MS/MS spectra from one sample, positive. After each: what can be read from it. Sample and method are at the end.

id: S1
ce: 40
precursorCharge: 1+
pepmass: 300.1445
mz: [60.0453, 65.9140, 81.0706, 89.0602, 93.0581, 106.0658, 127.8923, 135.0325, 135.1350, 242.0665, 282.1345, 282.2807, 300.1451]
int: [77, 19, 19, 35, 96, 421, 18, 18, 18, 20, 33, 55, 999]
assignment: ["C2H6NO+", null, "C6H9+", "C4H9O2+", "C6H7N+•", "C7H8N+", null, null, null, "C10H12NO6+ (loss of C4H10)", "C14H20NO5+ (loss of H2O)", null, "precursor"]
Interpretation: Level 4: C14H21NO6 | [M+H]+. Retention time: 67 s.

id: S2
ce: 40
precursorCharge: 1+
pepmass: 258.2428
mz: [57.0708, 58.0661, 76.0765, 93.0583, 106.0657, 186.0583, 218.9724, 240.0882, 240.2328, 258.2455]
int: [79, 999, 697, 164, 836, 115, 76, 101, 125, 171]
assignment: ["C4H9+", "C3H8N+", "C3H10NO+", null, null, null, null, null, "C15H30NO+ (loss of H2O)", "precursor"]
Interpretation: Likely formula C15H31NO2 ([M+H]+, ion C15H32NO2+). Likely class: Fatty Acyls. (p = 0.97). Retention time: 63 s.
Candidates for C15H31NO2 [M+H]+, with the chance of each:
  N-(2-hydroxyethyl)-N-methyldodecanamide, CCCCCCCCCCCC(=O)N(C)CCO 0.10
  something else 0.90

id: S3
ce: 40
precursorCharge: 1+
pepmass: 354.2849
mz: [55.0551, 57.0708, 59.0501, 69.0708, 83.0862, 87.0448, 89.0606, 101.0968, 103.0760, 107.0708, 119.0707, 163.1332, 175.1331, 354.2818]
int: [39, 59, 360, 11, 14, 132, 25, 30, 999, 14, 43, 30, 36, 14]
assignment: [null, "C4H9+", "C3H7O+", null, null, "C4H7O2+", null, null, "C5H11O2+", null, "C5H11O3+", null, null, null]
Interpretation: Likely formula C17H36O6 ([M+NH4]+, ion C17H40NO6+). Likely class: Organooxygen compounds. (p = 0.95). Retention time: 76 s.
Candidates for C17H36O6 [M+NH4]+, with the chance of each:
  CCCCOCCOCCOCOCCOCCOCCCC 0.38
  something else 0.62

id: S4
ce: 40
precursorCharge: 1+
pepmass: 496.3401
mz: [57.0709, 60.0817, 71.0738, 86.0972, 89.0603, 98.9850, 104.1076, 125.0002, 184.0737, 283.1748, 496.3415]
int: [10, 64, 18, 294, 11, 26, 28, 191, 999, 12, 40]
assignment: [null, "C3H10N+", null, "C5H12N+", null, null, null, "C2H6O4P+", "C5H15NO4P+", null, "precursor"]
Interpretation: Level 3: LPC 16:0 | C24H50NO7P | [M+H]+. Branching and the place of the chain on the backbone are not determined. Retention time: 80 s.

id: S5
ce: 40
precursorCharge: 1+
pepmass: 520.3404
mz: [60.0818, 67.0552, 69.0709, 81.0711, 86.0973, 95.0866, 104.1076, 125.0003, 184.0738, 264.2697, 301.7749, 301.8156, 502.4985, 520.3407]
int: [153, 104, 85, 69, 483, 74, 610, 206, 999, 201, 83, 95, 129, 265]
assignment: ["C3H10N+", "C5H7+", "C5H9+", "C6H9+", "C5H12N+", "C7H11+", "C5H14NO+", "C2H6O4P+", "C5H15NO4P+", "C18H34N+", null, null, null, "precursor"]
Interpretation: Fragments are those of a lysophosphatidylcholine. Mass fits LPC 18:2, C26H50NO7P, as [M+H]+. Retention time: 81 s.

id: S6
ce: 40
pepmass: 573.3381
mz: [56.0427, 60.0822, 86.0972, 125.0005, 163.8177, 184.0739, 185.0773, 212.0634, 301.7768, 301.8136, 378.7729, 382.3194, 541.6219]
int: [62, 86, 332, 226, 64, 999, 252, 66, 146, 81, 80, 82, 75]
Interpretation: Unassigned. Retention time: 80 s.

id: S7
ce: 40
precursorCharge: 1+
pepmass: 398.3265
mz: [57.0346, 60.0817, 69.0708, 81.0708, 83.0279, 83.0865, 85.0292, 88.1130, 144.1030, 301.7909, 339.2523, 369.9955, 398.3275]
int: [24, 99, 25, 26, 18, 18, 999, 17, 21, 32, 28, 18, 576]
assignment: [null, "C3H10N+", null, null, null, null, "C4H5O2+", null, null, null, null, null, "precursor"]
Interpretation: Composition C23H44NO4+; not identified further. Likely class: Fatty Acyls. (p = 1.00). Retention time: 70 s.

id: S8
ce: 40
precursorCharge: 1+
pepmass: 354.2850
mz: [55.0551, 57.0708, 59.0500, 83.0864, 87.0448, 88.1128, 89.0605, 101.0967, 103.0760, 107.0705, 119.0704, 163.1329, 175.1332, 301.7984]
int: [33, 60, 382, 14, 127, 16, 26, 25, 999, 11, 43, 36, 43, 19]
assignment: [null, "C4H9+", "C3H7O+", null, "C4H7O2+", null, null, null, "C5H11O2+", null, "C5H11O3+", null, "C9H19O3+", null]
Interpretation: Likely formula C17H36O6 ([M+NH4]+, ion C17H40NO6+). Likely class: Organooxygen compounds. (p = 0.95). Retention time: 68 s.
Candidates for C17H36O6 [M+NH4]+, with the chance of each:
  CCCCOCCOCCOCOCCOCCOCCCC 0.38
  something else 0.62

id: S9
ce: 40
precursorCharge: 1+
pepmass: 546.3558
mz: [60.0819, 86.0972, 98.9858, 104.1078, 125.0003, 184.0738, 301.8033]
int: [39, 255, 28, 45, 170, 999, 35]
assignment: [null, "C5H12N+", null, "C5H14NO+", "C2H6O4P+", "C5H15NO4P+", null]
Interpretation: Lipid: LPC 20:3 (C28H52NO7P, [M+H]+). Retention time: 79 s.

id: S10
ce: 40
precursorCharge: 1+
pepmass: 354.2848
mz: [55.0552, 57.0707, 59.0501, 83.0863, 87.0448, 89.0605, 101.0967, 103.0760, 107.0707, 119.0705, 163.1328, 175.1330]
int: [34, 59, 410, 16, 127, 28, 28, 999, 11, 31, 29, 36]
assignment: [null, "C4H9+", "C3H7O+", null, "C4H7O2+", null, null, "C5H11O2+", null, null, null, null]
Interpretation: Likely formula C17H36O6 ([M+NH4]+, ion C17H40NO6+). Likely class: Organooxygen compounds. (p = 0.95). Retention time: 72 s.
Candidates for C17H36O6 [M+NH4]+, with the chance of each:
  CCCCOCCOCCOCOCCOCCOCCCC 0.38
  something else 0.62

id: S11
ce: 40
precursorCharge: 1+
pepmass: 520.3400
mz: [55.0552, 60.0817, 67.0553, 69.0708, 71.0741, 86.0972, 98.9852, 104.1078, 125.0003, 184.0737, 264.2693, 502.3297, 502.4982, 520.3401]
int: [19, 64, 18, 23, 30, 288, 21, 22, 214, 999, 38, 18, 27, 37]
assignment: [null, "C3H10N+", null, null, null, "C5H12N+", null, null, "C2H6O4P+", "C5H15NO4P+", null, null, null, "precursor"]
Interpretation: lysophosphatidylcholine; LPC 18:2; C26H50NO7P; [M+H]+. The chain is known only by its carbons and double bonds. Retention time: 68 s.

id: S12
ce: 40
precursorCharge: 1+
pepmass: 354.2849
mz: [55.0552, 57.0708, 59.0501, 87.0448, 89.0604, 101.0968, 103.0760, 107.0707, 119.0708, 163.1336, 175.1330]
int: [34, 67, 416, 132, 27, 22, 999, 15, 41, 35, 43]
assignment: [null, "C4H9+", "C3H7O+", "C4H7O2+", null, null, "C5H11O2+", null, "C5H11O3+", null, "C9H19O3+"]
Interpretation: Likely formula C17H36O6 ([M+NH4]+, ion C17H40NO6+). Likely class: Organooxygen compounds. (p = 0.95). Retention time: 80 s.
Candidates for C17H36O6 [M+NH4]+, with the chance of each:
  CCCCOCCOCCOCOCCOCCOCCCC 0.38
  something else 0.62

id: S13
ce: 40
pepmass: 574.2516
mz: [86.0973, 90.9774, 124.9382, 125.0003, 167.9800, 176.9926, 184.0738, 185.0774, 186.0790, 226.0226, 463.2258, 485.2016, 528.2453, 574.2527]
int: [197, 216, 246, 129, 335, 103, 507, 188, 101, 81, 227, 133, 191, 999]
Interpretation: No annotation. Retention time: 78 s.

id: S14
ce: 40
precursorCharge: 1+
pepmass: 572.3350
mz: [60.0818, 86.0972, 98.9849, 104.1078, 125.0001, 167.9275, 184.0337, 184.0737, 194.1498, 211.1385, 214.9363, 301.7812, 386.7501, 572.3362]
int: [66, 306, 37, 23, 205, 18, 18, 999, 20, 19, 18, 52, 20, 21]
assignment: ["C3H10N+", "C5H12N+", null, null, "C2H6O4P+", null, null, "C5H15NO4P+", null, null, null, null, null, "precursor"]
Interpretation: Tentative composition C29H51NO8P+. Retention time: 80 s.

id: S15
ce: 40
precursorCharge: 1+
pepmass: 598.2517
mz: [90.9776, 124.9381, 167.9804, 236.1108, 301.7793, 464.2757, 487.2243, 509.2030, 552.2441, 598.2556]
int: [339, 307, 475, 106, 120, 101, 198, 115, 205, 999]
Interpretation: Unassigned. Retention time: 76 s.

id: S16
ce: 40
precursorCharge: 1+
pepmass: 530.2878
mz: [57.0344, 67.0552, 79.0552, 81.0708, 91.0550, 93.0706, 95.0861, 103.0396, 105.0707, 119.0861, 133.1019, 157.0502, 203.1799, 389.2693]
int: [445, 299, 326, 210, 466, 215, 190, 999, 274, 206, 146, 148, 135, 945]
assignment: ["C3H5O+", "C5H7+", "C6H7+", "C6H9+", "C7H7+", "C7H9+", "C7H11+", "C4H7O3+", "C8H9+", "C9H11+", "C10H13+", "C7H9O4+", "C15H23+", null]
Interpretation: Composition C26H45NO8P+; not identified further. Likely class: Glycerophospholipids. (p = 0.92). Retention time: 82 s.

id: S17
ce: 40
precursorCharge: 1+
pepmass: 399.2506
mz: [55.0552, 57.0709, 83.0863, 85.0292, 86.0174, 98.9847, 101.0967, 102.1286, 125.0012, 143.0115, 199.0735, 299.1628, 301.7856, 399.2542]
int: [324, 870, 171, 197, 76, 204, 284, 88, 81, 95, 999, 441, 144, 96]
assignment: ["C4H7+", "C4H9+ (*CCCC)", "C6H11+", "C4H5O2+", null, "H4O4P+", "C6H13O+ (*CCOCCCC)", null, "C2H6O4P+", "C2H8O5P+", "C6H16O5P+", "C12H28O6P+ (*OP(=O)(OCCOCCCC)OCCOCCCC)", null, "precursor"]
Interpretation: [M+H]+ of C18H39O7P: Tri(butoxyethyl)phosphate, CCCCOCCOP(=O)(OCCOCCCC)OCCOCCCC. Likely class: Organic phosphoric acids and derivatives. (p = 0.96). Retention time: 78 s.
Candidates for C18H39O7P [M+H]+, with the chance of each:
  Tri(butoxyethyl)phosphate, CCCCOCCOP(=O)(OCCOCCCC)OCCOCCCC 0.96
  something else 0.04

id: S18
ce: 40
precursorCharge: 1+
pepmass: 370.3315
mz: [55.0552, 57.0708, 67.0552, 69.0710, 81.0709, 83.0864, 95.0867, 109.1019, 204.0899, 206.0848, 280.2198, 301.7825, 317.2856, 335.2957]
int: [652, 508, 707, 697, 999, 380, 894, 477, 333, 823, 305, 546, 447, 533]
assignment: ["C4H7+", "C4H9+", "C5H7+", "C5H9+", "C6H9+", "C6H11+", "C7H11+", "C8H13+", null, null, null, null, "C22H37O+ (loss of 2 H2O + NH3)", "C22H39O2+ (loss of H2O + NH3)"]
Interpretation: Composition C22H44NO3+; not identified further. (p = 0.99). Retention time: 83 s.

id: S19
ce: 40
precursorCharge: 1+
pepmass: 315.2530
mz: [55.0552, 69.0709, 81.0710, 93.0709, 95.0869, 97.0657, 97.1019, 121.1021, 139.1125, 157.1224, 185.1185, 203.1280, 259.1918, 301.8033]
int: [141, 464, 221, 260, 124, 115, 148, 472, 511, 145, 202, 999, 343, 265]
assignment: ["C4H7+", "C5H9+", "C6H9+", "C7H9+", "C7H11+", "C6H9O+", "C7H13+", "C9H13+", "C9H15O+", "C9H17O2+ (*CCCCC(=O)OCCCC)", "C10H17O3+", null, "C14H27O4+ (*OC(=O)CCCCCCCCC(=O)OCCCC)", null]
Interpretation: [M+H]+ of Dibutyl sebacate (C18H34O4); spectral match. C(CCCCC(=O)OCCCC)CCCC(=O)OCCCC Regioisomers cannot be ruled out by MS2. Compound class: Lipids and lipid-like molecules / Fatty Acyls. Retention time: 76 s.

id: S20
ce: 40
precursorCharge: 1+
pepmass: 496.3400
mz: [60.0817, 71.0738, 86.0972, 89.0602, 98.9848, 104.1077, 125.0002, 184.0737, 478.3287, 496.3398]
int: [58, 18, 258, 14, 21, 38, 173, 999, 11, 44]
assignment: ["C3H10N+", null, "C5H12N+", null, null, null, "C2H6O4P+", "C5H15NO4P+", null, "precursor"]
Interpretation: Fragments are those of a lysophosphatidylcholine. Mass fits LPC 16:0, C24H50NO7P, as [M+H]+. The spectrum gives chain length, not branching or attachment site. Retention time: 85 s.

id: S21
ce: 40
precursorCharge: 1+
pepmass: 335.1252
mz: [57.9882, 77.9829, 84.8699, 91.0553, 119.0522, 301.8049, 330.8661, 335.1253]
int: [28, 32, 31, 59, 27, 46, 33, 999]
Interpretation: Unknown. Retention time: 69 s.

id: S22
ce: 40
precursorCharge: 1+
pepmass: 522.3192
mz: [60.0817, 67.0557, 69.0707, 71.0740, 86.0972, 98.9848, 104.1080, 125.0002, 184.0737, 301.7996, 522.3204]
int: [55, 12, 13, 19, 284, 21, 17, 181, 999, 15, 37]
assignment: ["C3H10N+", null, null, null, "C5H12N+", null, null, "C2H6O4P+", "C5H15NO4P+", null, "precursor"]
Interpretation: Lipid PC 17:1 (C25H49NO8P, [M]+); chains and positions are not fixed. (p = 0.93). Retention time: 67 s.

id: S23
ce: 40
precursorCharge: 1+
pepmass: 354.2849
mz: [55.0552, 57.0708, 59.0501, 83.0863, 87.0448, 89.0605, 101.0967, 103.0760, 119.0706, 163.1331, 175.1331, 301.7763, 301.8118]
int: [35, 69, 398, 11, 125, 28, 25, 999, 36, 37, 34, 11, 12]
assignment: [null, "C4H9+", "C3H7O+", null, "C4H7O2+", null, null, "C5H11O2+", null, null, null, null, null]
Interpretation: Likely formula C17H36O6 ([M+NH4]+, ion C17H40NO6+). Likely class: Organooxygen compounds. (p = 0.95). Retention time: 64 s.
Candidates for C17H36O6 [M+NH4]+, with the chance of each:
  CCCCOCCOCCOCOCCOCCOCCCC 0.38
  something else 0.62

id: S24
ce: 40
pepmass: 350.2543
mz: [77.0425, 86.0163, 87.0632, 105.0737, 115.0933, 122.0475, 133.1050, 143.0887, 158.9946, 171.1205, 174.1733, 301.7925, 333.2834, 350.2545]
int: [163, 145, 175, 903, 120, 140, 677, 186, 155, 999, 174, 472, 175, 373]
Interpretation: No annotation. Retention time: 84 s.

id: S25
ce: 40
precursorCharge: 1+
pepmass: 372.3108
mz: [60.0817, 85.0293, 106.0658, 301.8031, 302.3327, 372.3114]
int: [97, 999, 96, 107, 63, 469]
assignment: ["C3H10N+", "C4H5O2+", "C7H8N+", null, null, "precursor"]
Interpretation: Composition C21H42NO4+; not identified further. Likely class: Fatty Acyls. (p = 0.93). Retention time: 67 s.

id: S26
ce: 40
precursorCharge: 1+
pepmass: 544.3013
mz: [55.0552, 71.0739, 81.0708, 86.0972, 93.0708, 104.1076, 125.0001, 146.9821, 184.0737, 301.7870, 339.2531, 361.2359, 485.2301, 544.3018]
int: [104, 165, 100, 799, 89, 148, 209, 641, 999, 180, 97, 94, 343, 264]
assignment: ["C4H7+", null, "C6H9+", "C5H12N+", "C7H9+", "C5H14NO+", null, "C2H5NaO4P+", null, null, "C18H36NaO4+", null, "C22H39NaO8P+ (loss of C3H9N)", "precursor"]
Interpretation: Composition C25H48NNaO8P+; not identified further. This ion alone may not settle the call. (p = 0.97). Retention time: 73 s.

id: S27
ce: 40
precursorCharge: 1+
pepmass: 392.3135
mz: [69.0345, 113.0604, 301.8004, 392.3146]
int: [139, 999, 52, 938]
assignment: ["C4H5O+", "C6H9O2+", null, "precursor"]
Interpretation: Composition C22H43NNaO3+; not identified further. This ion alone may not settle the call. (p = 0.97). Retention time: 83 s.

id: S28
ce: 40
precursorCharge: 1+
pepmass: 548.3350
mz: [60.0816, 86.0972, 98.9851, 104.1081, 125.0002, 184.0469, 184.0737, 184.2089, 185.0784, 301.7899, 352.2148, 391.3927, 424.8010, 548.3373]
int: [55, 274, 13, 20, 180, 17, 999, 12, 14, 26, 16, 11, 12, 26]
assignment: ["C3H10N+", "C5H12N+", null, null, "C2H6O4P+", null, "C5H15NO4P+", null, null, null, null, null, null, "precursor"]
Interpretation: Composition C27H51NO8P+; not identified further. (p = 0.94). Retention time: 82 s.

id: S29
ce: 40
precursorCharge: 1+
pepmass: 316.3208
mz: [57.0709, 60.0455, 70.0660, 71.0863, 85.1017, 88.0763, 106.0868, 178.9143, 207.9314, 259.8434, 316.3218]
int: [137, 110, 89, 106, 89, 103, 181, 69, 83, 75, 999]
assignment: ["C4H9+", null, null, "C5H11+", "C6H13+", null, null, null, null, null, "precursor"]
Interpretation: Composition C19H42NO2+; not identified further. (p = 1.00). Retention time: 64 s.

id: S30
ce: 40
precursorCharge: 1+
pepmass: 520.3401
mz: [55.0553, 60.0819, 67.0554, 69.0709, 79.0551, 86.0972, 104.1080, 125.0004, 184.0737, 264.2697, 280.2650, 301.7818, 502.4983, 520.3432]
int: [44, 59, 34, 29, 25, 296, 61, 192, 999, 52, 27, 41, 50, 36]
assignment: ["C4H7+", "C3H10N+", null, null, null, "C5H12N+", "C5H14NO+", "C2H6O4P+", "C5H15NO4P+", "C18H34N+", null, null, null, "precursor"]
Interpretation: Fragments are those of a lysophosphatidylcholine. Mass fits LPC 18:2, C26H50NO7P, as [M+H]+. Retention time: 72 s.

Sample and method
Organism or sample type: Homo sapiens
Instrument: Thermo Q Exactive HF hybrid Orbitrap
This injection: treatment: mock infection (DMEM only); time: 4 days; strain: A549; material: A549 cells
Dataset: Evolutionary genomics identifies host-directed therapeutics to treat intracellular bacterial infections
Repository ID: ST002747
